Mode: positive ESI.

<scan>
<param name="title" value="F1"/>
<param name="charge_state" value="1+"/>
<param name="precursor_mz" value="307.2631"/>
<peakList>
  <peak mz="95.085" intensity="12.5" annotation="C7H11+"/>
  <peak mz="107.085" intensity="6.2" annotation="C8H11+"/>
  <peak mz="109.101" intensity="12.6" annotation="C8H13+"/>
  <peak mz="111.118" intensity="4.3"/>
  <peak mz="121.100" intensity="5.9" annotation="C9H13+"/>
  <peak mz="123.117" intensity="8.6" annotation="C9H15+"/>
  <peak mz="131.084" intensity="5.4"/>
  <peak mz="133.100" intensity="3.8"/>
  <peak mz="135.115" intensity="7.2"/>
  <peak mz="137.132" intensity="7.6" annotation="C10H17+"/>
  <peak mz="147.112" intensity="4.5"/>
  <peak mz="149.093" intensity="4.5"/>
  <peak mz="149.134" intensity="5.3"/>
  <peak mz="151.148" intensity="6.2" annotation="C11H19+"/>
  <peak mz="152.112" intensity="3.9"/>
  <peak mz="163.111" intensity="5.1" annotation="C11H15O+"/>
  <peak mz="165.162" intensity="9.7"/>
  <peak mz="167.106" intensity="3.7" annotation="C10H15O2+"/>
  <peak mz="169.123" intensity="3.9"/>
  <peak mz="173.132" intensity="10.2"/>
  <peak mz="175.147" intensity="5.1" annotation="C13H19+"/>
  <peak mz="179.179" intensity="5.4" annotation="C13H23+"/>
  <peak mz="187.147" intensity="7.9"/>
  <peak mz="193.156" intensity="4.6"/>
  <peak mz="195.138" intensity="4.6" annotation="C12H19O2+"/>
  <peak mz="201.164" intensity="4.1"/>
  <peak mz="207.174" intensity="5.1" annotation="C14H23O+"/>
  <peak mz="209.154" intensity="6.4" annotation="C13H21O2+ loss of C7H14"/>
  <peak mz="219.172" intensity="3.9"/>
  <peak mz="223.168" intensity="13.3" annotation="C14H23O2+ loss of C6H12"/>
  <peak mz="237.185" intensity="9.3" annotation="C15H25O2+ loss of C5H10"/>
  <peak mz="251.199" intensity="4.2" annotation="C16H27O2+ loss of C4H8"/>
  <peak mz="271.240" intensity="5.9"/>
  <peak mz="289.252" intensity="9.3" annotation="C20H33O+ loss of H2O"/>
  <peak mz="290.253" intensity="3.5"/>
  <peak mz="307.263" intensity="100.0" annotation="precursor"/>
</peakList>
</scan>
The ion is C20H35O2+. Retention 587 s.

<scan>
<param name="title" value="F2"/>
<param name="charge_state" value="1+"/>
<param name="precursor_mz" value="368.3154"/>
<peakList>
  <peak mz="109.103" intensity="5.0"/>
  <peak mz="149.133" intensity="11.9" annotation="C11H17+"/>
  <peak mz="163.147" intensity="5.1" annotation="C12H19+"/>
  <peak mz="175.150" intensity="5.0"/>
  <peak mz="263.235" intensity="7.5" annotation="C18H31O+"/>
  <peak mz="308.294" intensity="100.0" annotation="C20H38NO+ loss of C2H4O2"/>
  <peak mz="309.298" intensity="13.4"/>
  <peak mz="310.300" intensity="9.7"/>
  <peak mz="323.183" intensity="13.7"/>
  <peak mz="324.188" intensity="5.6"/>
  <peak mz="326.306" intensity="21.3" annotation="C20H40NO2+ loss of C2H2O"/>
  <peak mz="353.179" intensity="7.2"/>
</peakList>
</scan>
The ion is C22H42NO3+. Retention 586 s.
Structure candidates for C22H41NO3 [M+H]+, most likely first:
  3-O-acetylspectaline, CC(=O)CCCCCCCCCCCCC1CCC(OC(C)=O)C(C)N1 (0.13)
  not listed (0.87)

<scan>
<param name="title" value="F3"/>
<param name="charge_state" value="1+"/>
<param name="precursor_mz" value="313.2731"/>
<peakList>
  <peak mz="95.085" intensity="8.8" annotation="C7H11+"/>
  <peak mz="97.099" intensity="3.7"/>
  <peak mz="107.085" intensity="3.7"/>
  <peak mz="111.116" intensity="5.9" annotation="C8H15+"/>
  <peak mz="123.116" intensity="7.4" annotation="C9H15+"/>
  <peak mz="135.117" intensity="6.4" annotation="C10H15+"/>
  <peak mz="141.128" intensity="17.2" annotation="C9H17O+"/>
  <peak mz="147.117" intensity="5.9" annotation="C11H15+"/>
  <peak mz="149.134" intensity="4.2"/>
  <peak mz="151.111" intensity="5.7" annotation="C10H15O+"/>
  <peak mz="163.147" intensity="3.8"/>
  <peak mz="165.125" intensity="5.2"/>
  <peak mz="165.161" intensity="5.9"/>
  <peak mz="167.142" intensity="6.1" annotation="C11H19O+"/>
  <peak mz="169.121" intensity="3.7"/>
  <peak mz="175.146" intensity="5.7"/>
  <peak mz="179.142" intensity="5.3"/>
  <peak mz="179.179" intensity="5.8" annotation="C13H23+"/>
  <peak mz="181.157" intensity="8.5" annotation="C12H21O+"/>
  <peak mz="193.158" intensity="3.9"/>
  <peak mz="199.169" intensity="5.1" annotation="C12H23O2+"/>
  <peak mz="235.238" intensity="4.6"/>
  <peak mz="245.225" intensity="30.1" annotation="C18H29+ loss of CH8O3"/>
  <peak mz="246.227" intensity="5.5"/>
  <peak mz="247.243" intensity="8.6" annotation="C18H31+ loss of CH6O3"/>
  <peak mz="253.252" intensity="29.1" annotation="C17H33O+ loss of C2H4O2"/>
  <peak mz="254.254" intensity="4.6"/>
  <peak mz="263.237" intensity="25.0" annotation="C18H31O+ loss of CH6O2"/>
  <peak mz="264.239" intensity="5.7"/>
  <peak mz="265.251" intensity="11.3" annotation="C18H33O+ loss of CH4O2"/>
  <peak mz="281.246" intensity="32.2" annotation="C18H33O2+ loss of CH4O"/>
  <peak mz="282.250" intensity="7.1"/>
  <peak mz="297.276" intensity="5.3"/>
  <peak mz="299.258" intensity="100.0" annotation="C18H35O3+ loss of CH2"/>
  <peak mz="300.260" intensity="19.5"/>
  <peak mz="313.277" intensity="3.9" annotation="precursor"/>
</peakList>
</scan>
Likely formula C19H36O3 ([M+H]+, ion C19H37O3+). Class: Fatty Acyls. Retention 587 s.
Structure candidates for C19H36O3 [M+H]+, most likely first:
  Methyl 10-oxooctadecanoate, CCCCCCCCC(=O)CCCCCCCCC(=O)OC (0.44)
  not listed (0.56)

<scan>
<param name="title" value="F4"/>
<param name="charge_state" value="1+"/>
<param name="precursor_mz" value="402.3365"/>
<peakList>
  <peak mz="121.065" intensity="54.3" annotation="C8H9O+"/>
  <peak mz="121.098" intensity="3.1"/>
  <peak mz="138.091" intensity="8.8" annotation="C8H12NO+"/>
  <peak mz="151.082" intensity="3.3"/>
  <peak mz="247.244" intensity="3.5"/>
  <peak mz="365.156" intensity="5.8"/>
  <peak mz="400.347" intensity="4.5"/>
  <peak mz="402.337" intensity="100.0" annotation="precursor"/>
</peakList>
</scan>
Likely formula C26H43NO2 ([M+H]+, ion C26H44NO2+). Class: Phenols. Retention 584 s.

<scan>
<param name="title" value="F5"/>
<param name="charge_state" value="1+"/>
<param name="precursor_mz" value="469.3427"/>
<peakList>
  <peak mz="118.065" intensity="5.4" annotation="C8H8N+"/>
  <peak mz="130.065" intensity="6.7" annotation="C9H8N+"/>
  <peak mz="132.080" intensity="8.7" annotation="C9H10N+"/>
  <peak mz="142.066" intensity="2.0"/>
  <peak mz="144.080" intensity="13.6" annotation="C10H10N+"/>
  <peak mz="146.060" intensity="37.0" annotation="C9H8NO+"/>
  <peak mz="147.064" intensity="5.8"/>
  <peak mz="159.092" intensity="45.8" annotation="C10H11N2+"/>
  <peak mz="160.094" intensity="6.1"/>
  <peak mz="170.060" intensity="6.0" annotation="C11H8NO+"/>
  <peak mz="188.071" intensity="100.0" annotation="C11H10NO2+"/>
  <peak mz="189.074" intensity="10.5"/>
  <peak mz="205.097" intensity="76.7" annotation="C11H13N2O2+"/>
  <peak mz="206.101" intensity="14.7"/>
  <peak mz="207.103" intensity="2.4"/>
  <peak mz="265.253" intensity="2.4"/>
  <peak mz="297.279" intensity="2.1"/>
  <peak mz="423.336" intensity="10.2" annotation="C28H43N2O+ loss of CH2O2"/>
  <peak mz="424.335" intensity="3.5"/>
  <peak mz="451.327" intensity="6.4"/>
  <peak mz="469.342" intensity="17.1" annotation="precursor"/>
</peakList>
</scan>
Likely formula C29H44N2O3 ([M+H]+, ion C29H45N2O3+). Retention 583 s.

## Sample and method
Sample origin: Homo sapiens
Acquired on: maXis
Study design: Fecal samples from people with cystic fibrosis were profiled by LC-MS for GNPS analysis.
Material: feces
Clinical group: cystic fibrosis
Dataset: CF Fecal study
Accession: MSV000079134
